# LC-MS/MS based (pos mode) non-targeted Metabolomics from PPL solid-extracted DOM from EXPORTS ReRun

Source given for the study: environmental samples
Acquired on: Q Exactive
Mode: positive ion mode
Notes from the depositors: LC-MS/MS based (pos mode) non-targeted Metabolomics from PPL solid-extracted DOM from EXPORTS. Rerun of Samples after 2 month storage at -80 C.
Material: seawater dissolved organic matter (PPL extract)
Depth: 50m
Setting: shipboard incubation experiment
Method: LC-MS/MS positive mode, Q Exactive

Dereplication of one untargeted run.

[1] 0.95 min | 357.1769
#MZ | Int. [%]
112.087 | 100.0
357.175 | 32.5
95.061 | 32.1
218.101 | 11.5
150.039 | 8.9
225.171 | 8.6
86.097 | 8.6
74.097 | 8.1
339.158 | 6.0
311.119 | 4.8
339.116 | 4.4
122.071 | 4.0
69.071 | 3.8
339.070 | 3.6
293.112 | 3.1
C15H25N4O6+; most likely C15H24N4O6 as [M+H]+. No structure assigned. Confidence 0.98.
Chance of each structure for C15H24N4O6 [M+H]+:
  CCC(C)C(NC(=O)C(O)C(O)C(=O)O)C(=O)NCCc1cnc[nH]1 (in silico), p=15%
  other, p=85%
Assigned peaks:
  357.175 C15H25N4O6+ (precursor)
  225.171 C11H21N4O+
  150.039 C4H8NO5+
  122.071 C6H8N3+
  112.087 C5H10N3+
  95.061 C5H7N2+
  86.097 C5H12N+
  74.097 C4H12N+

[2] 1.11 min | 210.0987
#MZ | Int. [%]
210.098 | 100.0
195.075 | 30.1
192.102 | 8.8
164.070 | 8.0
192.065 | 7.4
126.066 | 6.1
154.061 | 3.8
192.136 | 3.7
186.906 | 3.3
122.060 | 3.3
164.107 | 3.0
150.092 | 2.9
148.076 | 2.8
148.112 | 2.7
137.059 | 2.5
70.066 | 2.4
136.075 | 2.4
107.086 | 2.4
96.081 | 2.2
C8H12N5O2+; most likely C8H11N5O2 as [M+H]+. No structure assigned. Likely class: Imidazopyrimidines. Confidence 0.93.
Chance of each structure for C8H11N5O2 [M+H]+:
  8-hydroxy-6-imino-1,3,9-trimethylpurin-2-one, Cn1c(=N)c2nc(O)n(C)c2n(C)c1=O, p=8%
  2-amino-6-methoxy-7,9-dimethylpurin-8-one, COc1nc(N)nc2c1n(C)c(=O)n2C, p=6%
  8-Aminocaffeine, Cn1c(=O)c2c(nc(N)n2C)n(C)c1=O, p=4%
  Cn1c(=O)c2c(nc(O)n2C)n(C)c1=N (in silico), p=3%
  other, p=79%
Assigned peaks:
  210.098 C8H12N5O2+ (precursor)
  195.075 C7H9N5O2+•
  192.065 C8H8N4O2+•
  164.070 C7H8N4O+•
  154.061 C6H8N3O2+ loss of C2H4N2
  126.066 C5H8N3O+ loss of C3H4N2O
  96.081 C6H10N+
  70.066 C4H8N+

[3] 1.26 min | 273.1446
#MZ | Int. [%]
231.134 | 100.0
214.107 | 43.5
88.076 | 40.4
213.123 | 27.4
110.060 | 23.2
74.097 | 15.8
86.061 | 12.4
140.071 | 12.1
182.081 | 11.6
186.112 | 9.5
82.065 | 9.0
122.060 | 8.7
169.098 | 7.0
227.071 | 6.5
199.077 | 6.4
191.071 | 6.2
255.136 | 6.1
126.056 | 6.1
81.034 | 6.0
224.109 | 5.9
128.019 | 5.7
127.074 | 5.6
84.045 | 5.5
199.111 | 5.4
Composition C12H21N2O5+; not identified further. Confidence 0.99.
Assigned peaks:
  231.134 C10H19N2O4+ loss of C2H2O
  214.107 C10H16NO4+ loss of C2H5NO
  191.071 C11H11O3+ loss of CH10N2O2
  169.098 C8H13N2O2+
  140.071 C7H10NO2+
  126.056 C6H8NO2+
  122.060 C7H8NO+
  110.060 C6H8NO+
  88.076 C4H10NO+
  86.061 C4H8NO+
  84.045 C4H6NO+
  82.065 C5H8N+
  81.034 C5H5O+
  74.097 C4H12N+

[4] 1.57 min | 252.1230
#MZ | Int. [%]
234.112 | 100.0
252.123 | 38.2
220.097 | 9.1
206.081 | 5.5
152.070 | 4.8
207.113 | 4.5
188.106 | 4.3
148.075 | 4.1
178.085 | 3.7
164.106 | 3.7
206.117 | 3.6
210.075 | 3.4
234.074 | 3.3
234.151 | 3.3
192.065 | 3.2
Composition C13H18NO4+; not identified further. Another ion of the same compound would help confirm this. Confidence 0.97.
Assigned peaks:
  252.123 C13H18NO4+ (precursor)
  234.112 C13H16NO3+ loss of H2O
  220.097 C12H14NO3+ loss of CH4O
  206.081 C11H12NO3+ loss of C2H6O

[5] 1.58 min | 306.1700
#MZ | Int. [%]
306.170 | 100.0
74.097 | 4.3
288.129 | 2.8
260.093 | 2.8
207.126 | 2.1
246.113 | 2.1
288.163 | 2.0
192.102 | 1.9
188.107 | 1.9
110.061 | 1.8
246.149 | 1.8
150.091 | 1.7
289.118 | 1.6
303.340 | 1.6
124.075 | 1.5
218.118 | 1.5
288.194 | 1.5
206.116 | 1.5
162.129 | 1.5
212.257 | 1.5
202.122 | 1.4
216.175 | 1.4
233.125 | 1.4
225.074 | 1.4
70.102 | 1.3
Composition C17H24NO4+; not identified further. Confidence 0.93.
Assigned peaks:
  306.170 C17H24NO4+ (precursor)
  246.149 C15H20NO2+ loss of C2H4O2
  246.113 C14H16NO3+ loss of C3H8O
  218.118 C13H16NO2+ loss of C4H8O2
  216.175 C15H22N+ loss of C2H2O4
  207.126 C12H17NO2+•
  192.102 C11H14NO2+
  188.107 C12H14NO+
  162.129 C11H16N+
  150.091 C9H12NO+
  124.075 C7H10NO+
  110.061 C6H8NO+
  74.097 C4H12N+

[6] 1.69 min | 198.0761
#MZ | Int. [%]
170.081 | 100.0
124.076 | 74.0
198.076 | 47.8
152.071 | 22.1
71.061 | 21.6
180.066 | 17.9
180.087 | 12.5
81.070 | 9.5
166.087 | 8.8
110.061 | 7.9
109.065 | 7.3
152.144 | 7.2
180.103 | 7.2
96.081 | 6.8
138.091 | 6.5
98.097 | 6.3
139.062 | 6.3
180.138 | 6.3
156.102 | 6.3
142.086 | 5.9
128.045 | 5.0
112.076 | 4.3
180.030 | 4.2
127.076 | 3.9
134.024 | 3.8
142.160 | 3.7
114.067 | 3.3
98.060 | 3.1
Composition C9H12NO4+; not identified further. Confidence 1.00.
Assigned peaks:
  198.076 C9H12NO4+ (precursor)
  180.066 C9H10NO3+ loss of H2O
  170.081 C8H12NO3+ loss of CO
  152.071 C8H10NO2+ loss of CH2O2
  142.086 C7H12NO2+ loss of C2O2
  124.076 C7H10NO+ loss of C2H2O3
  112.076 C6H10NO+ loss of C3H2O3
  110.061 C6H8NO+ loss of C3H4O3
  109.065 C7H9O+ loss of C2H3NO3
  98.097 C6H12N+ loss of C3O4
  96.081 C6H10N+
  81.070 C6H9+

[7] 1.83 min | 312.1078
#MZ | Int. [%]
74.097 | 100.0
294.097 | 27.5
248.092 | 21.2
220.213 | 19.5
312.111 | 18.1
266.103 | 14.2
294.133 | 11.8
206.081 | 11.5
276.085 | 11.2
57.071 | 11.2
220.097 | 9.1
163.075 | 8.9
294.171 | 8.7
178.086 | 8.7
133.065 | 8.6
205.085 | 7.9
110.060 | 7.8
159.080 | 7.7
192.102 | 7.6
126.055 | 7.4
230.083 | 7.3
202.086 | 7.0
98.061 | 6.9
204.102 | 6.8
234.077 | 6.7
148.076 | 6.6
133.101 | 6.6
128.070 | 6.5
Composition C14H18NO7+; not identified further. Confidence 1.00.
Assigned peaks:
  312.111 C14H18NO7+ (precursor)
  266.103 C13H16NO5+ loss of CH2O2
  248.092 C13H14NO4+ loss of CH2O2 + H2O
  234.077 C12H12NO4+ loss of C2H6O3
  230.083 C13H12NO3+ loss of CH6O4
  220.097 C12H14NO3+ loss of C2H4O4
  206.081 C11H12NO3+
  204.102 C12H14NO2+
  202.086 C12H12NO2+
  192.102 C11H14NO2+
  178.086 C10H12NO2+
  163.075 C10H11O2+
  159.080 C11H11O+
  148.076 C9H10NO+
  133.101 C10H13+
  133.065 C9H9O+
  128.070 C6H10NO2+
  126.055 C6H8NO2+
  110.060 C6H8NO+
  98.061 C5H8NO+
  74.097 C4H12N+
  57.071 C4H9+

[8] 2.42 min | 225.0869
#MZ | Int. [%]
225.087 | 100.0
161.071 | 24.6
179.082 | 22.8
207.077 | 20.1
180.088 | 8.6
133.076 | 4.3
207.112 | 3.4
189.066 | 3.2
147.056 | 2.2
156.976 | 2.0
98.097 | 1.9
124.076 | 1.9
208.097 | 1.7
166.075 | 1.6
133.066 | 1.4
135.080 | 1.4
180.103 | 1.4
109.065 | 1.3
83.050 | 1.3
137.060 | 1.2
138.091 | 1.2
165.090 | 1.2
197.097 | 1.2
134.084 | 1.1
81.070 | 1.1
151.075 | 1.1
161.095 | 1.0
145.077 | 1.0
C10H13N2O4+; most likely C10H12N2O4 as [M+H]+. No structure assigned. Confidence 0.90.
Assigned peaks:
  225.087 C10H13N2O4+ (precursor)
  207.077 C10H11N2O3+ loss of H2O
  189.066 C10H9N2O2+ loss of 2 H2O
  179.082 C9H11N2O2+ loss of CH2O2
  161.071 C9H9N2O+ loss of CH2O2 + H2O
  151.075 C9H11O2+ loss of CH2N2O2
  147.056 C8H7N2O+ loss of C2H6O3
  145.077 C9H9N2+ loss of CH4O4
  138.091 C8H12NO+ loss of C2HNO3
  137.060 C8H9O2+ loss of C2H4N2O2
  133.076 C8H9N2+ loss of C2H4O4
  133.066 C9H9O+ loss of CH4N2O3
  124.076 C7H10NO+
  109.065 C7H9O+
  83.050 C5H7O+
  81.070 C6H9+

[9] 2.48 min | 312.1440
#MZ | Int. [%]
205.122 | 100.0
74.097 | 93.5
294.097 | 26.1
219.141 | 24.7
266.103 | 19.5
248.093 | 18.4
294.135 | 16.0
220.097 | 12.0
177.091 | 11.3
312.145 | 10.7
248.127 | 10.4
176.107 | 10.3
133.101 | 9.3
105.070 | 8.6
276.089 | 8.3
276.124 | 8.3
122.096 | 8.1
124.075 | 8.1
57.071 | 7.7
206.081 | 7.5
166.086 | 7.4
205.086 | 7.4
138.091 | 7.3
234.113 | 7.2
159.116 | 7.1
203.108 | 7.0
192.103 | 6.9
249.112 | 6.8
Composition C15H22NO6+; not identified further. Confidence 0.99.
Chance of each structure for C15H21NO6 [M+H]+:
  Domoic acid, CC(=CC=CC(C)C(=O)O)C1CNC(C(=O)O)C1CC(=O)O, p=9%
  CC(C)CC(NC(Cc1ccc(O)c(O)c1)C(=O)O)C(=O)O, p=6%
  O=C(O)CC(C(=O)O)N(C(=O)C1CCCCC1)C(=O)C1CC1 (in silico), p=3%
  other, p=82%
Assigned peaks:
  312.145 C15H22NO6+ (precursor)
  294.135 C15H20NO5+ loss of H2O
  276.124 C15H18NO4+ loss of 2 H2O
  266.103 C13H16NO5+ loss of C2H6O
  248.093 C13H14NO4+ loss of C2H8O2
  234.113 C13H16NO3+ loss of C2H6O3
  220.097 C12H14NO3+ loss of C3H8O3
  206.081 C11H12NO3+
  205.122 C13H17O2+
  205.086 C12H13O3+
  203.108 C13H15O2+
  192.103 C11H14NO2+
  177.091 C11H13O2+
  176.107 C11H14NO+
  166.086 C9H12NO2+
  138.091 C8H12NO+
  133.101 C10H13+
  124.075 C7H10NO+
  122.096 C8H12N+
  105.070 C8H9+
  74.097 C4H12N+
  57.071 C4H9+

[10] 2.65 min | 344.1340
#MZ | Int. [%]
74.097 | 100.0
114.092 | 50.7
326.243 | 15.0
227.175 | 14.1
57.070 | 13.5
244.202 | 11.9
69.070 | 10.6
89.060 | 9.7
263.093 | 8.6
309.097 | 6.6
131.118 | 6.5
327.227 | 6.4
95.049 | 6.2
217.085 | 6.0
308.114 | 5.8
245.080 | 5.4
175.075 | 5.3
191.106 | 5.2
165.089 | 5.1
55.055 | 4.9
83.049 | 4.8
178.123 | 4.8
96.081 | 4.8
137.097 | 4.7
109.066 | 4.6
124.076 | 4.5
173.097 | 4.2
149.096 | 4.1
Composition C15H22NO8+; not identified further. Confidence 1.00.
Assigned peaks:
  309.097 C15H17O7+ loss of H2O + NH3
  308.114 C15H18NO6+ loss of 2 H2O
  263.093 C14H15O5+ loss of CH7NO3
  191.106 C12H15O2+
  178.123 C11H16NO+
  173.097 C12H13O+
  149.096 C10H13O+
  137.097 C9H13O+
  124.076 C7H10NO+
  114.092 C6H12NO+
  109.066 C7H9O+
  96.081 C6H10N+
  95.049 C6H7O+
  89.060 C4H9O2+
  83.049 C5H7O+
  74.097 C4H12N+
  69.070 C5H9+
  57.070 C4H9+
  55.055 C4H7+

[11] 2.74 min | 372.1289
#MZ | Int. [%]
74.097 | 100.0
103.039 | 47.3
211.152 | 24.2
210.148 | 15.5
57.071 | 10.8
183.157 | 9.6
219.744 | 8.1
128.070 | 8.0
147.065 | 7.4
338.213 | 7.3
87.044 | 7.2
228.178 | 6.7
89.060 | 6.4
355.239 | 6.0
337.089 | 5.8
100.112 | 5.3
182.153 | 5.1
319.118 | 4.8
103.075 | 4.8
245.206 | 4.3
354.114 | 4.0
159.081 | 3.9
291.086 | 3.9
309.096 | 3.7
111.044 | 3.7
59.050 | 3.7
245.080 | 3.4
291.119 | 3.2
Composition C16H22NO9+; not identified further. Confidence 0.91.
Assigned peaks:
  103.075 C5H11O2+
  103.039 C4H7O3+
  89.060 C4H9O2+
  87.044 C4H7O2+
  57.071 C4H9+

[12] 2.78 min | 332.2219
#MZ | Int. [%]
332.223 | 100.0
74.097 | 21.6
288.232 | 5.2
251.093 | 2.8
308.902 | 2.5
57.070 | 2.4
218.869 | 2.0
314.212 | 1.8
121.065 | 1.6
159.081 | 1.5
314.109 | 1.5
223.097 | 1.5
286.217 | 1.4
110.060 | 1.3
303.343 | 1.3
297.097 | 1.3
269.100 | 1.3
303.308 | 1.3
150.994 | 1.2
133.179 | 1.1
Composition C20H30NO3+; not identified further. Confidence 0.98.
Assigned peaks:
  332.223 C20H30NO3+ (precursor)
  314.212 C20H28NO2+ loss of H2O
  286.217 C19H28NO+ loss of CH2O2
  159.081 C11H11O+
  121.065 C8H9O+
  110.060 C6H8NO+
  74.097 C4H12N+
  57.070 C4H9+

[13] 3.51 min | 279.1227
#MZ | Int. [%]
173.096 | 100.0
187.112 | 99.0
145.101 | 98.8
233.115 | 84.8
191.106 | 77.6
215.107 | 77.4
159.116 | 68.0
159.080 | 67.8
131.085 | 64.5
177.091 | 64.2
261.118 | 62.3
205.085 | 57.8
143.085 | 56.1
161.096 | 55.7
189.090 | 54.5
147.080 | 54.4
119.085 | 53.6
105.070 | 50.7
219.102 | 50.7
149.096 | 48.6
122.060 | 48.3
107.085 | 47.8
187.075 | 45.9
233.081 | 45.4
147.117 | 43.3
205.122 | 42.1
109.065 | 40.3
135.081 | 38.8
Composition C15H19O5+; not identified further. Confidence 1.00.
Assigned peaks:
  233.081 C13H13O4+ loss of C2H6O
  219.102 C13H15O3+ loss of C2H4O2
  215.107 C14H15O2+ loss of CH2O2 + H2O
  205.122 C13H17O2+ loss of C2H2O3
  187.112 C13H15O+ loss of C2H4O4
  173.096 C12H13O+
  159.116 C12H15+
  159.080 C11H11O+
  149.096 C10H13O+
  147.117 C11H15+
  147.080 C10H11O+
  145.101 C11H13+
  143.085 C11H11+
  135.081 C9H11O+
  131.085 C10H11+
  119.085 C9H11+
  109.065 C7H9O+
  107.085 C8H11+
  105.070 C8H9+

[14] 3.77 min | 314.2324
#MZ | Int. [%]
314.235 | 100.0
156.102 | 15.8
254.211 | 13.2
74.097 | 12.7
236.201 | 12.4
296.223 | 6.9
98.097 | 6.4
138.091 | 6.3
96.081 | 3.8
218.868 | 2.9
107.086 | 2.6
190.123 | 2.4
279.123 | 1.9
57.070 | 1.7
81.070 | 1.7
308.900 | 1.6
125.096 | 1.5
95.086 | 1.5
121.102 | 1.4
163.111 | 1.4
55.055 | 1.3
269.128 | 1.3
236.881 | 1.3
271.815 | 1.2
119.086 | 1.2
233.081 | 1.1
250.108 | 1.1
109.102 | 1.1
Composition C17H32NO4+; not identified further. Confidence 0.97.
Assigned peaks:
  314.235 C17H32NO4+ (precursor)
  296.223 C17H30NO3+ loss of H2O
  254.211 C15H28NO2+ loss of C2H4O2
  236.201 C15H26NO+ loss of C2H6O3
  156.102 C8H14NO2+
  138.091 C8H12NO+
  125.096 C8H13O+
  121.102 C9H13+
  119.086 C9H11+
  109.102 C8H13+
  107.086 C8H11+
  98.097 C6H12N+
  96.081 C6H10N+
  95.086 C7H11+
  81.070 C6H9+
  74.097 C4H12N+
  57.070 C4H9+
  55.055 C4H7+

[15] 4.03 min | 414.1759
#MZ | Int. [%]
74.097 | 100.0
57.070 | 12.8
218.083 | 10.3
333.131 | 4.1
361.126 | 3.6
Composition C19H28NO9+; not identified further. Confidence 0.92.
Assigned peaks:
  57.070 C4H9+

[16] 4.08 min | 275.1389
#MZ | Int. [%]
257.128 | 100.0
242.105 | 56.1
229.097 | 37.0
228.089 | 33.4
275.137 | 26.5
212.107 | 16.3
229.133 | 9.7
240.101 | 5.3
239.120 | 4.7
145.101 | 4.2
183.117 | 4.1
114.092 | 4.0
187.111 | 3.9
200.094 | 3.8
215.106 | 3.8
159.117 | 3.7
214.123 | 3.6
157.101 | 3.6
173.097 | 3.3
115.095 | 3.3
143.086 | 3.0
C15H19N2O3+; most likely C15H18N2O3 as [M+H]+. No structure assigned. Confidence 0.92.
Assigned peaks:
  275.137 C15H19N2O3+ (precursor)
  257.128 C15H17N2O2+ loss of H2O
  242.105 C14H14N2O2+•
  239.120 C15H15N2O+ loss of 2 H2O
  212.107 C14H14NO+ loss of CH5NO2
  183.117 C14H15+ loss of CH4N2O3
  145.101 C11H13+

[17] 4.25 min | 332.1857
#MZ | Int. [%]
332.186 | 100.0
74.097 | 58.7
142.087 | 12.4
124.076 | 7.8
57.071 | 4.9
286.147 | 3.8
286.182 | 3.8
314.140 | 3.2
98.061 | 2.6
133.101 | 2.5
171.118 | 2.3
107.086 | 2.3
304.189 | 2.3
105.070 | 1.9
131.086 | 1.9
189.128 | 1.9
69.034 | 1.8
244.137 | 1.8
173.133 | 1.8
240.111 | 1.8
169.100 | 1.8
Composition C19H26NO4+; not identified further. Confidence 0.98.
Assigned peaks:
  332.186 C19H26NO4+ (precursor)
  142.087 C7H12NO2+
  133.101 C10H13+
  124.076 C7H10NO+
  98.061 C5H8NO+
  74.097 C4H12N+
  57.071 C4H9+

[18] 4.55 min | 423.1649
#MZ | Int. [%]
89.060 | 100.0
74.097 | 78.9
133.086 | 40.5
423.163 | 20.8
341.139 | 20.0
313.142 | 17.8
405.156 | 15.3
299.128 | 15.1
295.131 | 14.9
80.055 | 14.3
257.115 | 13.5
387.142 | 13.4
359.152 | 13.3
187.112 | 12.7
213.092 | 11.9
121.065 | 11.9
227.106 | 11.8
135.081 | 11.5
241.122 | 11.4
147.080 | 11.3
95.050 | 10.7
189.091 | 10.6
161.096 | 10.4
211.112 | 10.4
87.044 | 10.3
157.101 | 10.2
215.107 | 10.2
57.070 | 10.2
C21H27O9+; most likely C21H26O9 as [M+H]+. No structure assigned. Confidence 0.94.
Assigned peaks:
  423.163 C21H27O9+ (precursor)
  405.156 C21H25O8+ loss of H2O
  341.139 C20H21O5+ loss of CH6O4
  215.107 C14H15O2+
  213.092 C14H13O2+
  211.112 C15H15O+
  189.091 C12H13O2+
  187.112 C13H15O+
  161.096 C11H13O+
  157.101 C12H13+
  147.080 C10H11O+
  135.081 C9H11O+
  133.086 C6H13O3+
  121.065 C8H9O+
  95.050 C6H7O+
  89.060 C4H9O2+
  87.044 C4H7O2+
  57.070 C4H9+

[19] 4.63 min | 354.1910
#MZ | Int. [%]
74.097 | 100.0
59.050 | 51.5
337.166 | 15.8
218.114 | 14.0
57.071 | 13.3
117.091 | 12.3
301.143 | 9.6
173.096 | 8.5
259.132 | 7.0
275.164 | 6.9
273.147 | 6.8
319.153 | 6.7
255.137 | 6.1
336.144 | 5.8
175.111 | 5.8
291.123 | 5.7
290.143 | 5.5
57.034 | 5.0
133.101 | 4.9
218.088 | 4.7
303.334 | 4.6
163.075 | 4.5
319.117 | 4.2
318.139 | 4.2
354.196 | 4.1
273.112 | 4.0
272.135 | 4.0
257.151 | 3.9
Composition C18H28NO6+; not identified further. Confidence 0.97.
Assigned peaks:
  354.196 C18H28NO6+ (precursor)
  337.166 C18H25O6+ loss of NH3
  291.123 C16H19O5+ loss of C2H9NO
  275.164 C17H23O3+ loss of CH5NO3
  173.096 C12H13O+
  163.075 C10H11O2+
  133.101 C10H13+
  117.091 C6H13O2+
  59.050 C3H7O+
  57.071 C4H9+
  57.034 C3H5O+

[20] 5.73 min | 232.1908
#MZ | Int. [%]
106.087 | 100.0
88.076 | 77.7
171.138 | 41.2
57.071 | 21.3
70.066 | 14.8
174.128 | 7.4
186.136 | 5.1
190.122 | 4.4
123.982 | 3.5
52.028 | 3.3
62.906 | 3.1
C12H26NO3+; most likely C12H25NO3 as [M+H]+. No structure assigned. Confidence 0.95.
Chance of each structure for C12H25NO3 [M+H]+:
  N,N-bis(2-hydroxyethyl)octanamide, CCCCCCCC(=O)N(CCO)CCO, p=23%
  2-(2-hydroxyethylamino)ethyl octanoate, CCCCCCCC(=O)OCCNCCO, p=20%
  other, p=57%
Assigned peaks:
  171.138 C10H19O2+ loss of C2H7NO
  106.087 C4H12NO2+
  88.076 C4H10NO+
  70.066 C4H8N+
  57.071 C4H9+
